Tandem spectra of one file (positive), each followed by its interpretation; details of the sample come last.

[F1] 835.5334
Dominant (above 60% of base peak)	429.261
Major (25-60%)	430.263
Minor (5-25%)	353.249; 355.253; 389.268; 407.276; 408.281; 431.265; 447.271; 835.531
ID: Composition C48H76NaO10+; not identified further. Likely class: Steroids and steroid derivatives. (p = 0.97). RT 4.9 min.
Fragment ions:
  835.531 C48H76NaO10+ precursor
  447.271 C24H40NaO6+
  389.268 C24H37O4+
  353.249 C24H33O2+

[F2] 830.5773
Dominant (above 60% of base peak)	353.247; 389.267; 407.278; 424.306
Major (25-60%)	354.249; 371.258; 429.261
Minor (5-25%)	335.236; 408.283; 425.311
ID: Composition C48H80NO10+; not identified further. This ion alone may not settle the call. (p = 0.95). RT 4.9 min.
Fragment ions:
  429.261 C26H37O5+
  424.306 C24H42NO5+
  407.278 C24H39O5+
  389.267 C24H37O4+
  371.258 C24H35O3+
  353.247 C24H33O2+
  335.236 C24H31O+

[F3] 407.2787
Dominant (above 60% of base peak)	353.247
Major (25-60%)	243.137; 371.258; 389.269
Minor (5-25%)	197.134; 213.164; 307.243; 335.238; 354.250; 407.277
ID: Level 3: C24H38O5 | [M+H]+ | 3-alpha-7-beta-12-keto or isomer | CC(CCC(=O)O)C1CCC2C3C(O)CC4CC(O)CCC4(C)C3CC(=O)C12C. Belongs to Lipids and lipid-like molecules > Steroids and steroid derivatives. Possibly an in-source product of F2. RT 4.9 min.
Fragment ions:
  407.277 C24H39O5+ precursor
  389.269 C24H37O4+ (H2O lost)
  371.258 C24H35O3+ (2 H2O lost)
  353.247 C24H33O2+ (3 H2O lost)
  335.238 C24H31O+ (H8O4 lost)
  307.243 C23H31+
  213.164 C16H21+

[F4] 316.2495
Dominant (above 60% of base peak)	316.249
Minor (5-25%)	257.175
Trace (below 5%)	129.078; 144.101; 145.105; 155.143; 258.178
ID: Composition C17H34NO4+; not identified further. Likely class: Fatty Acyls. (p = 0.99). RT 5.0 min.
Fragment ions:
  316.249 C17H34NO4+ precursor
  257.175 C14H25O4+ (C3H9N lost)
  155.143 C10H19O+
  144.101 C7H14NO2+

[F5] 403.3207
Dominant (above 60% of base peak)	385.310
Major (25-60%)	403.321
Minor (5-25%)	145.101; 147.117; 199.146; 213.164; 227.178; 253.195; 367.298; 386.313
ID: C26H46O5, [M+H-2H2O]+, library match (level 2). SMILES CC(CCC(O)CCO)C1CCC2C3C(O)CC4CC(O)CCC4(C)C3CC(O)C12C Isomers are not excluded. Class: Lipids and lipid-like molecules / Steroids and steroid derivatives. RT 5.1 min.
Fragment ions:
  403.321 C26H43O3+ precursor
  385.310 C26H41O2+ (H2O lost)
  367.298 C26H39O+ (2 H2O lost)
  213.164 C16H21+
  147.117 C11H15+
  145.101 C11H13+

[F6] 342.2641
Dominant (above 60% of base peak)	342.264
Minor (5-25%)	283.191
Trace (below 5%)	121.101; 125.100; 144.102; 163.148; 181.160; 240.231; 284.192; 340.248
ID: Composition C19H36NO4+; not identified further. Likely class: Fatty Acyls. (p = 1.00). RT 5.2 min.
Fragment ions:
  342.264 C19H36NO4+ precursor
  283.191 C16H27O4+ (C3H9N lost)
  240.231 C15H30NO+
  163.148 C12H19+
  144.102 C7H14NO2+
  121.101 C9H13+

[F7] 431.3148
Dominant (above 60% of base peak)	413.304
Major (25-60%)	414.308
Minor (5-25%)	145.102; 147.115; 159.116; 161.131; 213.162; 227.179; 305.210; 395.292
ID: Composition C27H43O4+; not identified further. Likely class: Steroids and steroid derivatives. (p = 1.00). RT 5.2 min.
Chance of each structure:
  CC(CCCC(C)(O)C(=O)O)C1CCC2C3C(O)CC4CC(O)CCC4(C)C3CC(O)C12C as [M+H-2H2O]+: 0.12
  CC(=CCCC(C)C1CCC2C3C(O)CC4CC(O)CCC4(C)C3CC(O)C12C)C(=O)O as [M+H-H2O]+: 0.04
  CC(CCC(O)C(C)C(=O)O)C1CCC2C3C(O)CC4CC(O)CCC4(C)C3CC(O)C12C as [M+H-2H2O]+: 0.03
  not listed: 0.81
Fragment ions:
  413.304 C27H41O3+ (H2O lost)
  395.292 C27H39O2+ (2 H2O lost)
  305.210 C19H29O3+
  227.179 C17H23+
  213.162 C16H21+

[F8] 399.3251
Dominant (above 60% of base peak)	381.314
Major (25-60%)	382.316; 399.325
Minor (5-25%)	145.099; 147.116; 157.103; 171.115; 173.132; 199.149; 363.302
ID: Composition C27H43O2+; not identified further. Likely class: Steroids and steroid derivatives. (p = 0.99). RT 5.3 min.
Chance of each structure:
  Secalciferol, C=C1CCC(O)CC1=CC=C1CCCC2(C)C1CCC2C(C)CCC(O)C(C)(C)O as [M+H-H2O]+: 0.30
  CC(C)=CCCC(C)C1CCC2C3CC=C4CC(O)CCC4(C)C3CC(=O)C12C as [M+H]+: 0.04
  CC(C)C(=O)C=CC(C)C1CCC2C3CC=C4CC(O)CCC4(C)C3CCC12C as [M+H]+: 0.04
  not listed: 0.62
Fragment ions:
  399.325 C27H43O2+ precursor
  381.314 C27H41O+ (H2O lost)
  199.149 C15H19+
  173.132 C13H17+
  147.116 C11H15+

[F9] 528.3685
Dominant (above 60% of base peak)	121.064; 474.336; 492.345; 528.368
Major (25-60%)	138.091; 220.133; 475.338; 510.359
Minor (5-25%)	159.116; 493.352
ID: Ion C32H50NO5+, likely [M+H]+ of C32H49NO5; structure open. Likely class: Steroids and steroid derivatives. (p = 0.96). RT 5.3 min.
Chance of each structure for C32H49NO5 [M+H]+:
  COc1ccc(CNC(=O)CCC(C)C2CCC3C4C(O)CC5CC(O)CCC5(C)C4CC(O)C23C)cc1: 0.06
  Cholyl Tyramine, CC(CCC(=O)NCCc1ccc(O)cc1)C1CCC2C3C(O)CC4CC(O)CCC4(C)C3CC(O)C12C (in silico): 0.05
  COc1ccccc1CNC(=O)CCC(C)C1CCC2C3C(O)CC4CC(O)CCC4(C)C3CC(O)C12C: 0.05
  not listed: 0.84
Fragment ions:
  528.368 C32H50NO5+ precursor
  510.359 C32H48NO4+ (H2O lost)
  492.345 C32H46NO3+ (2 H2O lost)
  474.336 C32H44NO2+ (3 H2O lost)
  220.133 C13H18NO2+
  159.116 C12H15+
  138.091 C8H12NO+
  121.064 C8H9O+

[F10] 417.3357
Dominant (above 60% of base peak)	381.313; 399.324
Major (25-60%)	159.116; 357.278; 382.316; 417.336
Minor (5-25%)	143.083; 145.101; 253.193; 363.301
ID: Composition C27H45O3+; not identified further. Likely class: Steroids and steroid derivatives. (p = 1.00). RT 5.3 min.
Chance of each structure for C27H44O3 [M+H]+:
  Secalciferol, C=C1CCC(O)CC1=CC=C1CCCC2(C)C1CCC2C(C)CCC(O)C(C)(C)O: 0.27
  Calcitriol, C=C1C(=CC=C2CCCC3(C)C2CCC3C(C)CCCC(C)(C)O)CC(O)CC1O: 0.13
  Tacalcitol, C=C1C(=CC=C2CCCC3(C)C2CCC3C(C)CCC(O)C(C)C)CC(O)CC1O: 0.08
  not listed: 0.52
Fragment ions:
  417.336 C27H45O3+ precursor
  399.324 C27H43O2+ (H2O lost)
  381.313 C27H41O+ (2 H2O lost)
  357.278 C24H37O2+ (C3H8O lost)
  159.116 C12H15+
  145.101 C11H13+

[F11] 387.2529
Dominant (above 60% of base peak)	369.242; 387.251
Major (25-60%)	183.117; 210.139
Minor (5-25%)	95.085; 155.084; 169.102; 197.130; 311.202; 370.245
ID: Composition C24H35O4+; not identified further. Likely class: Steroids and steroid derivatives. (p = 1.00). RT 5.4 min.
Chance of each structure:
  12alpha-hydroxy-3-oxochola-4,6-dien-24-oate, CC(CCC(=O)O)C1CCC2C3C=CC4=CC(=O)CCC4(C)C3CC(O)C12C as [M+H]+: 0.30
  7alpha,12alpha-dihydroxy-3-oxochol-4-en-24-oate, CC(CCC(=O)O)C1CCC2C3C(O)CC4=CC(=O)CCC4(C)C3CC(O)C12C as [M+H-H2O]+: 0.05
  not listed: 0.65
Fragment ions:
  387.251 C24H35O4+ precursor
  369.242 C24H33O3+ (H2O lost)
  210.139 C16H18+•
  183.117 C14H15+
  155.084 C12H11+
  95.085 C7H11+

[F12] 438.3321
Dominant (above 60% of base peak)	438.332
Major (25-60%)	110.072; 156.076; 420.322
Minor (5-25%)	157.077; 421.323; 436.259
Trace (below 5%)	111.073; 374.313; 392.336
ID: Ion C24H44N3O4+, likely [M+H]+ of C24H43N3O4; structure open. (p = 0.98). RT 5.4 min.
Fragment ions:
  438.332 C24H44N3O4+ precursor
  420.322 C24H42N3O3+ (H2O lost)
  156.076 C6H10N3O2+
  110.072 C5H8N3+

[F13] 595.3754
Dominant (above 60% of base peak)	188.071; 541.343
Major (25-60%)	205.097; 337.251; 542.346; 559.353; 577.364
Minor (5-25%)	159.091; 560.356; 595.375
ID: Tentative: Trp-CA (C35H50N2O6, [M+H]+), CC(CCC(=O)NC(Cc1c[nH]c2ccccc12)C(=O)O)C1CCC2C3C(O)CC4CC(O)CCC4(C)C3CC(O)C12C, or a close isomer. Ambiguous: Trp-bMCA (CC(CCC(=O)NC(Cc1c[nH]c2ccccc12)C(=O)O)C1CCC2C3C(O)C(O)C4CC(O)CCC4(C)C3CCC12C) fits too. RT 5.4 min.
Fragment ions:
  595.375 C35H51N2O6+ precursor
  559.353 C35H47N2O4+ (2 H2O lost)
  541.343 C35H45N2O3+ (3 H2O lost)
  337.251 C24H33O+
  205.097 C11H13N2O2+
  188.071 C11H10NO2+
  159.091 C10H11N2+

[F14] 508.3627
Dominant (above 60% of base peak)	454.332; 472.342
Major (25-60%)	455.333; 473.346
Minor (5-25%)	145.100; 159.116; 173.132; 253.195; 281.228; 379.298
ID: Ion C29H50NO6+, likely [M+H]+ of C29H49NO6; structure open. Likely class: Steroids and steroid derivatives. (p = 0.97). RT 5.5 min.
Fragment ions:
  472.342 C29H46NO4+ (2 H2O lost)
  454.332 C29H44NO3+ (3 H2O lost)
  379.298 C27H39O+
  253.195 C19H25+
  173.132 C13H17+
  159.116 C12H15+
  145.100 C11H13+

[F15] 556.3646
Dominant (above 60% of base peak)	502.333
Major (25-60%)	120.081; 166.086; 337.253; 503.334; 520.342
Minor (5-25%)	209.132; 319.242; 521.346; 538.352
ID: Phe-CA, C33H49NO6, [M+H]+, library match (level 2). SMILES CC(CCC(=O)NC(Cc1ccccc1)C(=O)O)C1CCC2C3C(O)CC4CC(O)CCC4(C)C3CC(O)C12C Regioisomers cannot be ruled out by MS2. RT 5.5 min.
Fragment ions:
  520.342 C33H46NO4+ (2 H2O lost)
  502.333 C33H44NO3+ (3 H2O lost)
  337.253 C24H33O+
  319.242 C24H31+
  209.132 C16H17+
  166.086 C9H12NO2+
  120.081 C8H10N+ phenylalanine immonium

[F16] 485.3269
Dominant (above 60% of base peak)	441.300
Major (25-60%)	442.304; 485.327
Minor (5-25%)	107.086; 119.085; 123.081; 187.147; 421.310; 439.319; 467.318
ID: Composition C30H45O5+; not identified further. (p = 0.98). RT 5.5 min.
Chance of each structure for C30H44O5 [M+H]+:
  CC1(C(=O)O)CCC2(C)CCC3(C)C(=CC(=O)C4C5(C)CCC(=O)OC(C)(C)C5CCC43C)C2C1: 0.09
  CC1(C(=O)O)CCC2(C)CCC3(C)C(CC(=O)C4C5(C)C=C(O)C(=O)C(C)(C)C5CCC43C)C2C1: 0.05
  not listed: 0.86
Fragment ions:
  485.327 C30H45O5+ precursor
  441.300 C28H41O4+ (C2H4O lost)
  439.319 C29H43O3+ (CH2O2 lost)
  421.310 C29H41O2+ (CH2O2 + H2O lost)
  187.147 C14H19+
  123.081 C8H11O+
  119.085 C9H11+
  107.086 C8H11+

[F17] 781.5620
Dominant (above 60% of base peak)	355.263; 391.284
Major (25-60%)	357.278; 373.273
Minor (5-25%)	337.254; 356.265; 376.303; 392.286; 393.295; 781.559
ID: Composition C48H77O8+; not identified further. Likely class: Steroids and steroid derivatives. (p = 1.00). RT 5.6 min.
Fragment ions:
  781.559 C48H77O8+ precursor
  391.284 C24H39O4+
  373.273 C24H37O3+
  357.278 C24H37O2+
  355.263 C24H35O2+
  337.254 C24H33O+

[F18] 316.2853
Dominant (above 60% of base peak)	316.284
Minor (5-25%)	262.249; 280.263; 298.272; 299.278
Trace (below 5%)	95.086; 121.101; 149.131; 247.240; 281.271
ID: Composition C18H38NO3+; not identified further. (p = 0.94). RT 5.6 min.
Fragment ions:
  316.284 C18H38NO3+ precursor
  298.272 C18H36NO2+ (H2O lost)
  280.263 C18H34NO+ (2 H2O lost)
  121.101 C9H13+
  95.086 C7H11+

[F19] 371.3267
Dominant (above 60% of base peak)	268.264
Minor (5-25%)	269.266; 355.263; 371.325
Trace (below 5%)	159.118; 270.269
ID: Composition C21H43N2O3+; not identified further. (p = 0.99). RT 5.7 min.
Fragment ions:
  371.325 C21H43N2O3+ precursor
  268.264 C17H34NO+

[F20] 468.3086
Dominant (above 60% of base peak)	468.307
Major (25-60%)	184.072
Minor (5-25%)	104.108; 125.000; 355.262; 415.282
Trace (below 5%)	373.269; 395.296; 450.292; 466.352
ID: lysophosphatidylcholine; LPC 14:0; C22H46NO7P; [M+H]+. Branching and the place of the chain on the backbone are not determined. RT 5.8 min.
Fragment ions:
  468.307 C22H47NO7P+ precursor
  415.282 C19H44O7P+ (C3H3N lost)
  184.072 C5H15NO4P+
  125.000 C2H6O4P+
  104.108 C5H14NO+

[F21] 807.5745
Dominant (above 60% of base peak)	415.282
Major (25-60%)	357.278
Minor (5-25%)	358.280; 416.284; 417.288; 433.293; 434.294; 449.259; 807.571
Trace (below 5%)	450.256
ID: Composition C48H80NaO8+; not identified further. Likely class: Steroids and steroid derivatives. (p = 1.00). RT 5.9 min.
Fragment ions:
  807.571 C48H80NaO8+ precursor
  357.278 C24H37O2+

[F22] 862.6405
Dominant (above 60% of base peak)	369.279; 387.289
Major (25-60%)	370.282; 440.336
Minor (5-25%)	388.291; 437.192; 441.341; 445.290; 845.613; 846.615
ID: Composition C50H88NO10+; not identified further. This ion alone may not settle the call. (p = 0.92). RT 5.9 min.
Fragment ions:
  845.613 C50H85O10+ (NH3 lost)
  445.290 C34H37+
  440.336 C25H46NO5+
  387.289 C25H39O3+
  369.279 C25H37O2+

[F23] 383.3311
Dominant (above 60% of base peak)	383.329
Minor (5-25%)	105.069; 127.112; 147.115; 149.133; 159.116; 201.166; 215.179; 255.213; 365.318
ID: Composition C27H43O+; not identified further. Likely class: Steroids and steroid derivatives. (p = 0.99). RT 5.9 min.
Chance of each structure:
  7-dehydrodesmosterol, CC(C)=CCCC(C)C1CCC2C3=CC=C4CC(O)CCC4(C)C3CCC21C as [M+H]+: 0.22
  alfacalcidol, C=C1C(=CC=C2CCCC3(C)C2CCC3C(C)CCCC(C)C)CC(O)CC1O as [M+H-H2O]+: 0.08
  CC(C)C(=O)CCC(C)C1CCC2C3CC=C4C=CCCC4(C)C3CCC12C as [M+H]+: 0.06
  not listed: 0.64
Fragment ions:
  383.329 C27H43O+ precursor
  365.318 C27H41+ (H2O lost)
  215.179 C16H23+
  159.116 C12H15+
  127.112 C8H15O+
  105.069 C8H9+

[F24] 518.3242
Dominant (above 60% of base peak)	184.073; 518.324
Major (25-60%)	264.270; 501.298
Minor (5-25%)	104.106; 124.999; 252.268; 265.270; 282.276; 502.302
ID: [M+H]+ of LPC 18:3, C26H48NO7P (rule-based lipid annotation). Double-bond position and branching are not determined. RT 6.0 min.
Fragment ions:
  518.324 C26H49NO7P+ precursor
  501.298 C26H46O7P+ (NH3 lost)
  252.268 C17H34N+
  184.073 C5H15NO4P+
  124.999 C2H6O4P+

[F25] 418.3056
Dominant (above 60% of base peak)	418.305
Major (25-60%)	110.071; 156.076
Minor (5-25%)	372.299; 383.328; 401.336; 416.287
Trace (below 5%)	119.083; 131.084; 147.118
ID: Ion C24H40N3O3+, likely [M+H]+ of C24H39N3O3; structure open. Likely class: Carboxylic acids and derivatives. (p = 0.99). RT 6.0 min.
Fragment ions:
  418.305 C24H40N3O3+ precursor
  372.299 C23H38N3O+ (CH2O2 lost)
  156.076 C6H10N3O2+
  110.071 C5H8N3+

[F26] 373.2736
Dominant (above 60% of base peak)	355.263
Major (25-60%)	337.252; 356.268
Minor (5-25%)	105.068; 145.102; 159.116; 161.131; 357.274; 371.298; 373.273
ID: Composition C24H37O3+; not identified further. Likely class: Steroids and steroid derivatives. (p = 1.00). RT 6.1 min.
Fragment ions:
  373.273 C24H37O3+ precursor
  355.263 C24H35O2+ (H2O lost)
  337.252 C24H33O+ (2 H2O lost)
  161.131 C12H17+
  159.116 C12H15+
  145.102 C11H13+

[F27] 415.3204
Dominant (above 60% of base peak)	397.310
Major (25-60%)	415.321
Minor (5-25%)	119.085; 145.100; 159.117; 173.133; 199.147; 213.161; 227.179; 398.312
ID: Composition C27H43O3+; not identified further. Likely class: Steroids and steroid derivatives. (p = 1.00). RT 6.1 min.
Fragment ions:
  415.321 C27H43O3+ precursor
  397.310 C27H41O2+ (H2O lost)
  227.179 C17H23+
  199.147 C15H19+
  173.133 C13H17+
  159.117 C12H15+
  145.100 C11H13+
  119.085 C9H11+

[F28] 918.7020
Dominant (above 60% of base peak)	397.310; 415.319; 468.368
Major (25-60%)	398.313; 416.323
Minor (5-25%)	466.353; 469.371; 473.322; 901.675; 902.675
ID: Composition C54H96NO10+; not identified further. This ion alone may not settle the call. (p = 0.94). RT 6.2 min.
Fragment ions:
  901.675 C54H93O10+ (NH3 lost)
  473.322 C36H41+
  468.368 C27H50NO5+
  466.353 C27H48NO5+
  415.319 C27H43O3+
  397.310 C27H41O2+

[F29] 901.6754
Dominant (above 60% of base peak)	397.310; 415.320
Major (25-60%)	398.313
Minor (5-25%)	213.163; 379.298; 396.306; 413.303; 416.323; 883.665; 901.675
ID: Composition C54H93O10+; not identified further. Likely class: Steroids and steroid derivatives. (p = 0.98). RT 6.2 min.
Chance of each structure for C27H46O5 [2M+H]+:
  trihydroxycholestanoic acid, CC(CCCC(C)C1CCC2C3C(O)CC4CC(O)CCC4(C)C3CC(O)C12C)C(=O)O: 0.30
  CCC1C(O)C2C(CC(O)C3(C)C(C(C)CC(C)C(=O)O)CCC23)C2(C)CCC(O)CC12: 0.06
  CC(CCCC(C)C1CC(O)C2C3C(O)CC4CC(O)CCC4(C)C3CCC12C)C(=O)O: 0.04
  not listed: 0.60
Fragment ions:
  901.675 C54H93O10+ precursor
  883.665 C54H91O9+ (H2O lost)
  415.320 C27H43O3+
  413.303 C27H41O3+
  397.310 C27H41O2+
  379.298 C27H39O+
  213.163 C16H21+

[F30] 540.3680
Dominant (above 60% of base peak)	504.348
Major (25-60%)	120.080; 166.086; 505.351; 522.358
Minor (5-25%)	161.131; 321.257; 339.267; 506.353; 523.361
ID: [M+H]+ of C33H49NO5: Phe-DCA, CC(CCC(=O)NC(Cc1ccccc1)C(=O)O)C1CCC2C3CCC4CC(O)CCC4(C)C3CC(O)C12C, or an isomer much like it. Likely class: Steroids and steroid derivatives. (p = 0.91). RT 6.3 min.
Fragment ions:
  522.358 C33H48NO4+ (H2O lost)
  504.348 C33H46NO3+ (2 H2O lost)
  339.267 C24H35O+
  321.257 C24H33+
  166.086 C9H12NO2+
  161.131 C12H17+
  120.080 C8H10N+

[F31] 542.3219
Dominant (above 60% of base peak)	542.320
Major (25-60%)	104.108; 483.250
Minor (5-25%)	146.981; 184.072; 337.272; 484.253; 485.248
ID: Ion C26H50NNaO7P+, likely [M+Na]+ of C26H50NO7P; structure open. Likely class: Glycerophospholipids. (p = 0.98). RT 6.5 min.
Fragment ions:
  542.320 C26H50NNaO7P+ precursor
  483.250 C23H41NaO7P+ (C3H9N lost)
  146.981 C2H5NaO4P+
  104.108 C5H14NO+

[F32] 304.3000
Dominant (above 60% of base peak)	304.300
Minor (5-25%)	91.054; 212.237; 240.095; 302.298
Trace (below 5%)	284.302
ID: Composition C21H38N+; not identified further. Likely class: Benzene and substituted derivatives. (p = 1.00). RT 6.7 min.
Fragment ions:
  212.237 C14H30N+ (C7H8 lost)
  91.054 C7H7+

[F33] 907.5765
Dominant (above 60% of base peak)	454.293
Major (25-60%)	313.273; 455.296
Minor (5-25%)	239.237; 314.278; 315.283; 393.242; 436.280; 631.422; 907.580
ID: Composition C42H89N2O14P2+; not identified further. Likely class: Glycerophospholipids. (p = 1.00). RT 6.8 min.
Fragment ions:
  907.580 C42H89N2O14P2+ precursor
  436.280 C21H43NO6P+
  313.273 C19H37O3+
  239.237 C16H31O+

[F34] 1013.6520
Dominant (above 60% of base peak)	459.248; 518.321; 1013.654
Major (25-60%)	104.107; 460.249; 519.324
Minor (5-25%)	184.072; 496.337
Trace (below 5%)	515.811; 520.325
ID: Composition C48H100N2NaO14P2+; not identified further. Likely class: Glycerophospholipids. (p = 0.99). RT 6.9 min.
Fragment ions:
  1013.654 C48H100N2NaO14P2+ precursor
  104.107 C5H14NO+

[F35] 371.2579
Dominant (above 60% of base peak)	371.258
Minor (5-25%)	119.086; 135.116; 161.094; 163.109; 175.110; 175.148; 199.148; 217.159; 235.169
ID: Composition C24H35O3+; not identified further. (p = 1.00). RT 7.0 min.
Fragment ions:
  371.258 C24H35O3+ precursor
  235.169 C15H23O2+
  217.159 C15H21O+
  199.148 C15H19+
  175.148 C13H19+
  135.116 C10H15+
  119.086 C9H11+

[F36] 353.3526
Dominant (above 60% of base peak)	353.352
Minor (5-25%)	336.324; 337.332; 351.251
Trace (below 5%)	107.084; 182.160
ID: Composition C22H45N2O+; not identified further. (p = 0.99). RT 7.0 min.
Fragment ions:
  353.352 C22H45N2O+ precursor
  336.324 C22H42NO+ (NH3 lost)

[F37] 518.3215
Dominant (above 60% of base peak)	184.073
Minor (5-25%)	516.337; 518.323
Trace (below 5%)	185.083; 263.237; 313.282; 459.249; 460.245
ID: Composition C24H50NNaO7P+; not identified further. Likely class: Glycerophospholipids. (p = 1.00). RT 7.0 min.
Fragment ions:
  518.323 C24H50NNaO7P+ precursor
  460.245 C20H40NNaO7P+ (C4H10 lost)

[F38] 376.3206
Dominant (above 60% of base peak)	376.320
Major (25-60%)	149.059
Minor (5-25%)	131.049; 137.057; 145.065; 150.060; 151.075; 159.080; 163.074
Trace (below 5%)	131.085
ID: Composition C24H42NO2+; not identified further. Likely class: Carboxylic acids and derivatives. (p = 1.00). RT 7.1 min.
Fragment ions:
  376.320 C24H42NO2+ precursor
  159.080 C11H11O+
  151.075 C9H11O2+
  149.059 C9H9O2+
  145.065 C10H9O+
  131.085 C10H11+
  131.049 C9H7O+

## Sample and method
Source: Homo sapiens
Acquired on: maXis
Study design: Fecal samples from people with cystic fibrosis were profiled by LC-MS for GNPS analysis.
Sample metadata: material: feces; clinical group: cystic fibrosis
Dataset: CF Fecal study
MassIVE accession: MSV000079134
